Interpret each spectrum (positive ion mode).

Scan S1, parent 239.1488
(237.1832,8)
(195.1373,18)
(153.0908,29) (C9H13O2+ loss of CH10O4)
(137.0955,8) (C9H13O+ loss of CH10O5)
(135.1165,10)
(133.0861,36) (C6H13O3+ loss of C4H10O3)
(121.1015,22) (C9H13+ loss of CH10O6)
(119.0856,9) (C9H11+ loss of CH12O6)
(109.1014,37) (C8H13+ loss of C2H10O6)
(107.0859,20) (C8H11+ loss of C2H12O6)
(105.0700,9) (C8H9+ loss of C2H14O6)
(105.0338,10) (C7H5O+ loss of C3H18O5)
(97.1014,17) (C7H13+ loss of C3H10O6)
(97.0650,9) (C6H9O+ loss of C4H14O5)
(95.0858,49) (C7H11+ loss of C3H12O6)
(93.0702,29) (C7H9+ loss of C3H14O6)
(91.0545,18) (C7H7+ loss of C3H16O6)
(89.0601,100) (C4H9O2+ loss of C6H14O4)
(85.0653,7) (C5H9O+ loss of C5H14O5)
(83.0859,23) (C6H11+ loss of C4H12O6)
(81.0704,47) (C6H9+ loss of C4H14O6)
(79.0547,20) (C6H7+ loss of C4H16O6)
(71.0497,10) (C4H7O+ loss of C6H16O5)
(69.0705,38) (C5H9+ loss of C5H14O6)
(67.0549,35) (C5H7+ loss of C5H16O6)
(59.0498,17) (C3H7O+ loss of C7H16O5)
(57.0705,52) (C4H9+ loss of C6H14O6)
(55.0549,32) (C4H7+ loss of C6H16O6)
Interpretation: Composition C10H23O6+; not identified further. Confidence 0.98. Retention time: 2.9 min.
Candidates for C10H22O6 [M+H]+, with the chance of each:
pentaethylene glycol, OCCOCCOCCOCCOCCO (0.30)
not listed (0.70)

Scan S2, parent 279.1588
(233.1318,10)
(219.0563,9)
(205.0998,3)
(204.0436,7)
(191.0854,7) (C15H11+ loss of CH12O4)
(156.0107,3)
(155.0851,4)
(150.0261,10)
(149.0231,100) (C8H5O3+ loss of C8H18O)
(131.0491,21) (C9H7O+ loss of C7H16O3)
(124.0867,7)
(117.0698,11) (C9H9+ loss of C7H14O4)
(109.1015,6) (C8H13+ loss of C8H10O4)
(108.0445,7)
(107.0854,8) (C8H11+ loss of C8H12O4)
(105.0701,19) (C8H9+ loss of C8H14O4)
(103.0545,4)
(95.0859,12) (C7H11+ loss of C9H12O4)
(93.0698,6) (C7H9+ loss of C9H14O4)
(91.0546,21) (C7H7+ loss of C9H16O4)
(84.0813,3)
(81.0703,15) (C6H9+ loss of C10H14O4)
(71.0860,7) (C5H11+)
(69.0704,9) (C5H9+)
(67.0548,8) (C5H7+)
(59.0498,13) (C3H7O+)
(57.0706,24) (C4H9+)
(55.0549,3)
Interpretation: Ion C16H23O4+, likely [M+H]+ of C16H22O4; structure open. Confidence 1.00. Retention time: 2.9 min.
Candidates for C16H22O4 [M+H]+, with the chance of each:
Dibutyl phthalate, CCCCOC(=O)c1ccccc1C(=O)OCCCC (0.17)
Diisobutyl phthalate, CC(C)COC(=O)c1ccccc1C(=O)OCC(C)C (0.03)
not listed (0.80)

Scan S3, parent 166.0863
(166.0855,5) (C9H12NO2+ precursor)
(149.0232,3)
(148.0867,4)
(143.9967,3)
(142.9667,5)
(131.0491,3)
(125.9861,4)
(125.0822,3)
(124.0870,13)
(121.0842,8)
(120.0808,100) (C8H10N+ loss of CH2O2)
(107.0605,3)
(103.0544,7) (C8H7+ loss of CH5NO2)
(102.9704,6)
(93.0702,3)
(84.9601,40)
(83.0608,3)
Interpretation: Ion C9H12NO2+, likely [M+H]+ of C9H11NO2; structure open. Confidence 0.96. Retention time: 3.0 min.
Candidates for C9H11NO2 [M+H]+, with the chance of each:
Phenylalanine, NC(Cc1ccccc1)C(=O)O (0.49)
not listed (0.51)

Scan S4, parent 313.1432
(268.0957,4)
(150.0271,2)
(149.0231,34) (C8H5O3+ loss of C11H16O)
(109.1016,2)
(95.0859,6) (C7H11+)
(92.0580,6)
(91.0546,100) (C7H7+)
(81.0703,4)
(71.0861,4) (C5H11+)
(57.0705,10) (C4H9+)
Interpretation: Benzyl butyl phthalate, CCCCOC(=O)c1ccccc1C(=O)OCc1ccccc1 or a close isomer (C19H20O4, [M+H]+). Class: Benzene and substituted derivatives. Confidence 0.94. Retention time: 3.0 min.
Candidates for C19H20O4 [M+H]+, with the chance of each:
Benzyl butyl phthalate, CCCCOC(=O)c1ccccc1C(=O)OCc1ccccc1 (0.46)
not listed (0.54)

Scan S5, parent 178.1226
(178.1223,100) (C11H16NO+ precursor)
(164.0402,6)
(161.0596,7)
(155.9745,13)
(149.0232,17)
(136.0753,6) (C8H10NO+ loss of C3H6)
(133.1010,3) (C10H13+ loss of CH3NO)
(131.0855,3) (C10H11+ loss of CH5NO)
(121.1012,8) (C9H13+ loss of C2H3NO)
(120.0807,6) (C8H10N+ loss of C3H6O)
(119.0492,66) (C8H7O+ loss of C3H9N)
(118.0864,14)
(117.0697,3) (C9H9+ loss of C2H7NO)
(109.1013,5) (C8H13+ loss of C3H3NO)
(107.0857,8) (C8H11+ loss of C3H5NO)
(105.0700,10) (C8H9+ loss of C3H7NO)
(102.9482,5)
(95.0858,9) (C7H11+ loss of C4H5NO)
(93.0703,6) (C7H9+ loss of C4H7NO)
(92.0580,3)
(91.0546,56) (C7H7+ loss of C4H9NO)
(88.0219,19)
(81.0703,10) (C6H9+ loss of C5H7NO)
(79.0549,3) (C6H7+ loss of C5H9NO)
(69.9999,10)
(67.0549,7) (C5H7+ loss of C6H9NO)
(58.0658,24) (C3H8N+ loss of C8H8O)
(56.9655,7)
Interpretation: Ion C11H16NO+, likely [M+H]+ of C11H15NO; structure open. Confidence 0.97. Retention time: 3.0 min.

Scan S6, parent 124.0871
(124.0869,100) (C6H10N3+ precursor)
(122.0964,1)
(107.0605,4) (C6H7N2+ loss of NH3)
(106.0291,1)
(105.0701,2)
(96.0446,10)
(95.0605,1)
(95.0494,4)
(94.0654,1)
(84.0557,2) (C3H6N3+ loss of C3H4)
(84.0449,2)
(83.0607,9) (C4H7N2+ loss of C2H3N)
(81.0704,1)
(81.0533,1)
(80.0499,17) (C5H6N+ loss of CH4N2)
(78.0343,1) (C5H4N+ loss of CH6N2)
(69.9040,2)
(69.8999,1)
(67.0550,1)
Interpretation: Composition C6H10N3+; not identified further. Confidence 1.00. Retention time: 3.1 min.

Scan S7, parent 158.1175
(158.1172,33) (C8H16NO2+ precursor)
(133.9745,12)
(129.1020,11)
(118.0863,20) (C5H12NO2+ loss of C3H4)
(117.9595,24)
(116.0707,16) (C5H10NO2+ loss of C3H6)
(115.9641,63)
(114.0915,25) (C6H12NO+ loss of C2H4O)
(113.0598,13) (C6H9O2+ loss of C2H7N)
(112.1122,100) (C7H14N+ loss of CH2O2)
(112.0759,29) (C6H10NO+ loss of C2H6O)
(102.0916,21) (C5H12NO+ loss of C3H4O)
(102.0553,18) (C4H8NO2+ loss of C4H8)
(97.0649,12) (C6H9O+ loss of C2H7NO)
(95.0493,11) (C6H7O+ loss of C2H9NO)
(86.0968,60) (C5H12N+ loss of C3H4O2)
(84.0811,21) (C5H10N+ loss of C3H6O2)
(84.0449,10) (C4H6NO+ loss of C4H10O)
(74.9380,33)
(74.0241,13) (C2H4NO2+ loss of C6H12)
(72.0813,88) (C4H10N+ loss of C4H6O2)
(72.0450,12) (C3H6NO+ loss of C5H10O)
(70.0656,38) (C4H8N+ loss of C4H8O2)
(69.0704,50) (C5H9+ loss of C3H7NO2)
(67.0548,10) (C5H7+ loss of C3H9NO2)
(57.0705,12) (C4H9+ loss of C4H7NO2)
(56.0502,31) (C3H6N+ loss of C5H10O2)
(55.0549,13) (C4H7+ loss of C4H9NO2)
Interpretation: Ion C8H16NO2+, likely [M+H]+ of C8H15NO2; structure open. Class: Carboxylic acids and derivatives. Confidence 0.94. Retention time: 3.1 min.

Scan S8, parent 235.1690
(235.1687,100) (C15H23O2+ precursor)
(233.1896,3)
(217.1945,3)
(217.1004,2)
(213.0112,7)
(212.8977,2)
(189.8806,3)
(187.8819,2)
(179.1063,22) (C11H15O2+ loss of C4H8)
(133.1009,3) (C10H13+ loss of C5H10O2)
(123.0810,2) (C8H11O+ loss of C7H12O)
(121.1008,2) (C9H13+ loss of C6H10O2)
(119.0855,3) (C9H11+ loss of C6H12O2)
(113.0599,2) (C6H9O2+ loss of C9H14)
(109.1015,3) (C8H13+ loss of C7H10O2)
(107.0858,2) (C8H11+ loss of C7H12O2)
(105.0699,6) (C8H9+ loss of C7H14O2)
(95.0859,9) (C7H11+ loss of C8H12O2)
(93.0702,8) (C7H9+ loss of C8H14O2)
(91.0546,3) (C7H7+ loss of C8H16O2)
(88.0218,2)
(81.0703,8) (C6H9+ loss of C9H14O2)
(79.0548,2) (C6H7+ loss of C9H16O2)
(73.0290,3) (C3H5O2+ loss of C12H18)
(69.0704,3) (C5H9+ loss of C10H14O2)
(67.0548,6) (C5H7+ loss of C10H16O2)
(57.0706,47) (C4H9+ loss of C11H14O2)
(55.0550,3) (C4H7+ loss of C11H16O2)
Interpretation: Ion C15H23O2+, likely [M+H]+ of C15H22O2; structure open. Confidence 0.94. Retention time: 3.1 min.
Candidates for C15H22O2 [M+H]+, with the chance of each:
3,5-Ditert-butyl-4-hydroxybenzaldehyde, CC(C)(C)c1cc(C=O)cc(C(C)(C)C)c1O (0.16)
3,5-Di-tert-butylsalicylaldehyde, CC(C)(C)c1cc(C=O)c(O)c(C(C)(C)C)c1 (0.13)
3,5-Di-tert-butylbenzoic acid, CC(C)(C)c1cc(C(=O)O)cc(C(C)(C)C)c1 (0.04)
not listed (0.67)

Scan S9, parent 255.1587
(255.1587,21) (C14H23O4+ precursor)
(239.1570,31)
(219.2098,18)
(196.1408,10)
(195.1375,100) (C12H19O2+ loss of C2H4O2)
(167.1428,20) (C11H19O+ loss of C3H4O3)
(151.1482,19) (C11H19+ loss of C3H4O4)
(149.1325,25) (C11H17+ loss of C3H6O4)
(135.1169,21) (C10H15+ loss of C4H8O4)
(125.0959,18) (C8H13O+ loss of C6H10O3)
(123.1167,20) (C9H15+ loss of C5H8O4)
(121.1012,18) (C9H13+ loss of C5H10O4)
(111.0806,10) (C7H11O+ loss of C7H12O3)
(109.1013,62) (C8H13+ loss of C6H10O4)
(107.0858,30) (C8H11+ loss of C6H12O4)
(97.1014,18) (C7H13+ loss of C7H10O4)
(95.0858,61) (C7H11+ loss of C7H12O4)
(93.0703,19) (C7H9+ loss of C7H14O4)
(88.0760,19)
(85.1015,10) (C6H13+ loss of C8H10O4)
(83.0858,54) (C6H11+ loss of C8H12O4)
(81.0702,51) (C6H9+ loss of C8H14O4)
(79.0545,17) (C6H7+ loss of C8H16O4)
(71.0861,29) (C5H11+ loss of C9H12O4)
(69.0704,52) (C5H9+ loss of C9H14O4)
(67.0547,48) (C5H7+ loss of C9H16O4)
(57.0706,95) (C4H9+ loss of C10H14O4)
(55.0548,38) (C4H7+)
Interpretation: Composition C14H23O4+; not identified further. Confidence 0.94. Retention time: 3.1 min.

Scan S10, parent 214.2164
(214.2164,80) (C13H28NO+ precursor)
(191.1459,13)
(151.9402,20)
(149.9398,16)
(131.9297,13)
(121.1015,7)
(114.0551,7)
(107.0856,8) (C8H11+ loss of C5H17NO)
(95.0858,24) (C7H11+ loss of C6H17NO)
(95.0495,6)
(95.0162,12)
(93.0704,12) (C7H9+ loss of C6H19NO)
(91.0546,7)
(90.9035,6)
(88.0760,100)
(86.0969,6)
(83.0861,24) (C6H11+ loss of C7H17NO)
(81.0704,22) (C6H9+ loss of C7H19NO)
(79.0545,7) (C6H7+ loss of C7H21NO)
(72.0812,7)
(71.0862,7) (C5H11+ loss of C8H17NO)
(71.0498,7) (C4H7O+ loss of C9H21N)
(70.0658,17)
(69.0705,17) (C5H9+ loss of C8H19NO)
(67.0549,7) (C5H7+ loss of C8H21NO)
(61.0112,12)
(57.0706,33) (C4H9+ loss of C9H19NO)
(55.0550,18) (C4H7+ loss of C9H21NO)
Interpretation: Composition C13H28NO+; not identified further. Confidence 1.00. Retention time: 3.2 min.

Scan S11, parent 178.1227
(178.1222,100) (C11H16NO+ precursor)
(164.0401,9)
(161.0585,5)
(155.9744,22)
(149.0231,12)
(137.0949,6)
(137.0827,5)
(133.0643,3) (C9H9O+ loss of C2H7N)
(121.1012,11) (C9H13+ loss of C2H3NO)
(121.0645,3) (C8H9O+ loss of C3H7N)
(120.0807,8) (C8H10N+ loss of C3H6O)
(120.0523,6)
(119.0854,3) (C9H11+ loss of C2H5NO)
(119.0492,73) (C8H7O+ loss of C3H9N)
(118.0860,13)
(109.1015,3) (C8H13+ loss of C3H3NO)
(107.0855,7) (C8H11+ loss of C3H5NO)
(105.0700,7) (C8H9+ loss of C3H7NO)
(102.9486,3)
(96.9377,7)
(95.0859,10) (C7H11+ loss of C4H5NO)
(93.0701,10) (C7H9+ loss of C4H7NO)
(91.0546,57) (C7H7+ loss of C4H9NO)
(88.0218,27)
(81.0703,11) (C6H9+ loss of C5H7NO)
(79.0547,4) (C6H7+ loss of C5H9NO)
(67.0547,4) (C5H7+ loss of C6H9NO)
(58.0658,36) (C3H8N+ loss of C8H8O)
Interpretation: Ion C11H16NO+, likely [M+H]+ of C11H15NO; structure open. Confidence 0.97. Retention time: 3.2 min.

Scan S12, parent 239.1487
(237.1830,9)
(215.0094,12)
(135.1165,8)
(133.1040,25)
(133.0859,34) (C6H13O3+ loss of C4H10O3)
(121.1012,24) (C9H13+ loss of CH10O6)
(119.0851,12) (C9H11+ loss of CH12O6)
(109.1015,28) (C8H13+ loss of C2H10O6)
(107.0859,23) (C8H11+ loss of C2H12O6)
(105.0340,9) (C7H5O+ loss of C3H18O5)
(99.0440,9) (C5H7O2+ loss of C5H16O4)
(97.0649,11) (C6H9O+ loss of C4H14O5)
(95.0857,54) (C7H11+ loss of C3H12O6)
(93.0704,22) (C7H9+ loss of C3H14O6)
(91.0580,12)
(89.0600,100) (C4H9O2+ loss of C6H14O4)
(83.0861,38) (C6H11+ loss of C4H12O6)
(81.0704,39) (C6H9+ loss of C4H14O6)
(79.0550,22) (C6H7+ loss of C4H16O6)
(77.0422,9)
(75.0266,9)
(73.0476,13)
(71.0862,28) (C5H11+ loss of C5H12O6)
(71.0497,13) (C4H7O+ loss of C6H16O5)
(69.0705,40) (C5H9+ loss of C5H14O6)
(67.0548,33) (C5H7+ loss of C5H16O6)
(57.0706,49) (C4H9+ loss of C6H14O6)
(55.0549,24) (C4H7+ loss of C6H16O6)
Interpretation: Composition C10H23O6+; not identified further. Confidence 0.98. Retention time: 3.2 min.
Candidates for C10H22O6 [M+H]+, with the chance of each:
pentaethylene glycol, OCCOCCOCCOCCOCCO (0.30)
not listed (0.70)

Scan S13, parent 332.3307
(332.3302,81) (C23H42N+ precursor)
(286.8587,5)
(240.2686,27) (C16H34N+ loss of C7H8)
(224.7927,4)
(191.1799,6) (C14H23+ loss of C9H19N)
(159.0800,4)
(151.0962,21)
(135.1167,8) (C10H15+ loss of C13H27N)
(109.1011,9) (C8H13+)
(107.0860,5) (C8H11+)
(102.0690,5)
(101.8599,4)
(95.0858,21) (C7H11+)
(92.0575,6)
(91.0545,100) (C7H7+)
(89.0602,20)
(85.1015,6) (C6H13+)
(83.0859,6) (C6H11+)
(81.0703,8) (C6H9+)
(71.0861,18) (C5H11+)
(67.0548,4) (C5H7+)
(58.0658,41) (C3H8N+)
(57.0706,31) (C4H9+)
(55.0549,5) (C4H7+)
Interpretation: Benzyl-dimethyl-tetradecylammonium, CCCCCCCCCCCCCC[N+](C)(C)Cc1ccccc1 or a close isomer (C23H42N, [M]+). Class: Benzene and substituted derivatives. Confidence 0.92. Retention time: 3.2 min.
Candidates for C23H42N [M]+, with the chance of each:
Benzyl-dimethyl-tetradecylammonium, CCCCCCCCCCCCCC[N+](C)(C)Cc1ccccc1 (0.92)
not listed (0.08)

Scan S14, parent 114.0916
(114.0914,100) (C6H12NO+ precursor)
(97.0652,2)
(96.0811,4) (C6H10N+ loss of H2O)
(96.0083,18)
(95.0242,3)
(86.0605,3) (C4H8NO+ loss of C2H4)
(79.0547,8) (C6H7+ loss of H2O + NH3)
(72.0813,2)
(70.0657,80) (C4H8N+ loss of C2H4O)
(70.0293,30) (C3H4NO+ loss of C3H8)
(69.0704,9) (C5H9+ loss of CH3NO)
(69.0341,4) (C4H5O+ loss of C2H7N)
(68.0500,11) (C4H6N+ loss of C2H6O)
Interpretation: Composition C6H12NO+; not identified further. Confidence 0.93. Retention time: 3.2 min.

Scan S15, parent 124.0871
(124.0869,100) (C6H10N3+ precursor)
(122.0968,1)
(107.0605,3) (C6H7N2+ loss of NH3)
(105.0701,1)
(96.0447,6)
(95.0495,3)
(84.0561,1) (C3H6N3+ loss of C3H4)
(84.0447,2)
(83.0608,9) (C4H7N2+ loss of C2H3N)
(82.0654,1) (C5H8N+ loss of CH2N2)
(80.0499,10) (C5H6N+ loss of CH4N2)
(70.1038,2)
Interpretation: Composition C6H10N3+; not identified further. Confidence 1.00. Retention time: 3.2 min.

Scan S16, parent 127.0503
(127.0501,100) (C5H7N2O2+ precursor)
(125.0904,6)
(125.0822,15)
(125.0711,4)
(111.0270,2)
(110.0600,2)
(110.0238,34) (C5H4NO2+ loss of NH3)
(109.0398,9) (C5H5N2O+ loss of H2O)
(108.0443,2)
(100.0760,8)
(98.0603,2)
(86.0603,3)
(84.0811,4)
(84.0559,2)
(84.0448,18) (C4H6NO+ loss of HNCO)
(83.0860,1)
(82.0655,31)
(82.0293,3) (C4H4NO+ loss of CH3NO)
(81.0704,2)
(81.0452,1) (C4H5N2+ loss of CH2O2)
(80.0500,2)
(70.0656,4)
(59.0610,2)
(58.0658,1)
(57.0453,2) (C2H5N2+ loss of C3H2O2)
(56.0502,4) (C3H6N+ loss of C2HNO2)
(55.0549,5) (C4H7+ loss of CN2O2)
(54.0346,2) (C3H4N+ loss of C2H3NO2)
Interpretation: Ion C5H7N2O2+, likely [M+H]+ of C5H6N2O2; structure open. Confidence 0.97. Retention time: 3.2 min.
Candidates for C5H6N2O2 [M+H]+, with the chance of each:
Thymine, Cc1cnc(O)nc1O (0.29)
6-methyl-5H-pyrimidine-2,4-dione, CC1=NC(=O)NC(=O)C1 (0.06)
not listed (0.65)

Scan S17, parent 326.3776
(326.3773,100) (C22H48N+ precursor)
(314.0493,1)
(284.2950,1)
(262.7502,1)
(187.2252,1)
(186.2213,12) (C12H28N+ loss of C10H20)
(184.8885,1)
(184.2060,1) (C12H26N+ loss of C10H22)
(137.9654,1)
(109.1012,1)
(98.9839,1)
(95.0858,4)
(93.0701,1)
(89.0602,1)
(85.1016,1) (C6H13+)
(81.0704,3)
(79.0550,1)
(71.0860,3) (C5H11+)
(69.0704,1) (C5H9+)
(67.0548,1)
(58.0658,3) (C3H8N+)
(57.0706,10) (C4H9+)
(50.8992,1)
Interpretation: Didecyl-dimethylammonium, CCCCCCCCCC[N+](C)(C)CCCCCCCCCC or a close isomer (C22H48N, [M]+). Class: Organonitrogen compounds. Confidence 0.92. Retention time: 3.3 min.
Candidates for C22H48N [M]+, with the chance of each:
Didecyl-dimethylammonium, CCCCCCCCCC[N+](C)(C)CCCCCCCCCC (0.92)
not listed (0.08)

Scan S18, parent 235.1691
(235.1687,100) (C15H23O2+ precursor)
(217.1946,9)
(213.0114,12)
(189.8808,5)
(187.8833,3)
(179.1062,18) (C11H15O2+ loss of C4H8)
(177.0538,3)
(147.1167,4) (C11H15+ loss of C4H8O2)
(135.1160,4) (C10H15+ loss of C5H8O2)
(133.1011,4) (C10H13+ loss of C5H10O2)
(121.1012,5) (C9H13+ loss of C6H10O2)
(120.0806,5)
(119.0855,5) (C9H11+ loss of C6H12O2)
(109.1013,11) (C8H13+ loss of C7H10O2)
(109.0653,4) (C7H9O+ loss of C8H14O)
(107.0855,9) (C8H11+ loss of C7H12O2)
(105.0701,9) (C8H9+ loss of C7H14O2)
(95.0858,16) (C7H11+ loss of C8H12O2)
(93.0703,3) (C7H9+ loss of C8H14O2)
(91.0544,10) (C7H7+ loss of C8H16O2)
(88.0221,4)
(81.0703,12) (C6H9+ loss of C9H14O2)
(79.0546,3) (C6H7+ loss of C9H16O2)
(73.0289,11) (C3H5O2+ loss of C12H18)
(69.0705,10) (C5H9+ loss of C10H14O2)
(67.0547,5) (C5H7+ loss of C10H16O2)
(57.0706,58) (C4H9+ loss of C11H14O2)
(55.0550,5) (C4H7+ loss of C11H16O2)
Interpretation: Ion C15H23O2+, likely [M+H]+ of C15H22O2; structure open. Confidence 1.00. Retention time: 3.3 min.
Candidates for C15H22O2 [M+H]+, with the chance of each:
3,5-Ditert-butyl-4-hydroxybenzaldehyde, CC(C)(C)c1cc(C=O)cc(C(C)(C)C)c1O (0.17)
3,5-Di-tert-butylsalicylaldehyde, CC(C)(C)c1cc(C=O)c(O)c(C(C)(C)C)c1 (0.06)
3,5-Di-tert-butylbenzoic acid, CC(C)(C)c1cc(C(=O)O)cc(C(C)(C)C)c1 (0.03)
not listed (0.74)

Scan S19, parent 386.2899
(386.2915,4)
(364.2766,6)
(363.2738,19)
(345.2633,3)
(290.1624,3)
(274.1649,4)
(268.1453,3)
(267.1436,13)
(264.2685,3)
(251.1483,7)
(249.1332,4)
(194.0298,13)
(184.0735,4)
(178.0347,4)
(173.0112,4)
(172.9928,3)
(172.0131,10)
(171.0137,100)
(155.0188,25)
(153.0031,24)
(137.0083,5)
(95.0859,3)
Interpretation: Unknown. Retention time: 3.3 min.

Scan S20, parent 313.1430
(203.1271,2)
(149.0232,32) (C8H5O3+ loss of C11H16O)
(95.0858,4) (C7H11+)
(92.0578,7)
(91.0546,100) (C7H7+)
(81.0703,7) (C6H9+)
(73.0288,4) (C3H5O2+)
(71.0860,5) (C5H11+)
(70.9727,3)
(69.0704,6) (C5H9+)
(67.0548,2)
(57.0705,11) (C4H9+)
(55.0550,2)
Interpretation: Benzyl butyl phthalate, CCCCOC(=O)c1ccccc1C(=O)OCc1ccccc1 or a close isomer (C19H20O4, [M+H]+). Class: Benzene and substituted derivatives. Confidence 0.93. Retention time: 3.3 min.
Candidates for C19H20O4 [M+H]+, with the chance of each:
Benzyl butyl phthalate, CCCCOC(=O)c1ccccc1C(=O)OCc1ccccc1 (0.45)
not listed (0.55)

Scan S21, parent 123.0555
(123.0553,100) (C6H7N2O+ precursor)
(107.0607,7)
(106.0650,1)
(106.0288,2) (C6H4NO+ loss of NH3)
(105.0702,10)
(105.0339,1)
(96.0446,15) (C5H6NO+ loss of HCN)
(95.0605,1) (C5H7N2+ loss of CO)
(95.0494,6)
(94.0654,3)
(84.0559,1)
(84.0452,2) (C4H6NO+ loss of C2HN)
(83.0608,28)
(82.0655,1)
(81.0703,1)
(81.0534,1)
(80.0500,20) (C5H6N+ loss of HNCO)
(79.9674,1)
(79.0544,2)
(78.0342,1)
(67.0549,1)
(66.0346,1)
(53.0393,1)
Interpretation: Composition C6H7N2O+; not identified further. Confidence 1.00. Retention time: 3.3 min.

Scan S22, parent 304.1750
(114.0630,5)
(113.0598,100) (C6H9O2+ loss of C8H17NO4)
(91.0545,14) (C7H7+)
(69.0340,9) (C4H5O+)
(58.0658,5)
(57.0706,3)
Interpretation: Composition C14H26NO6+; not identified further. Class: Carboxylic acids and derivatives. Confidence 1.00. Retention time: 3.4 min.

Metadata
MS platform: Q Exactive Plus
Run type: pooled QC
Method: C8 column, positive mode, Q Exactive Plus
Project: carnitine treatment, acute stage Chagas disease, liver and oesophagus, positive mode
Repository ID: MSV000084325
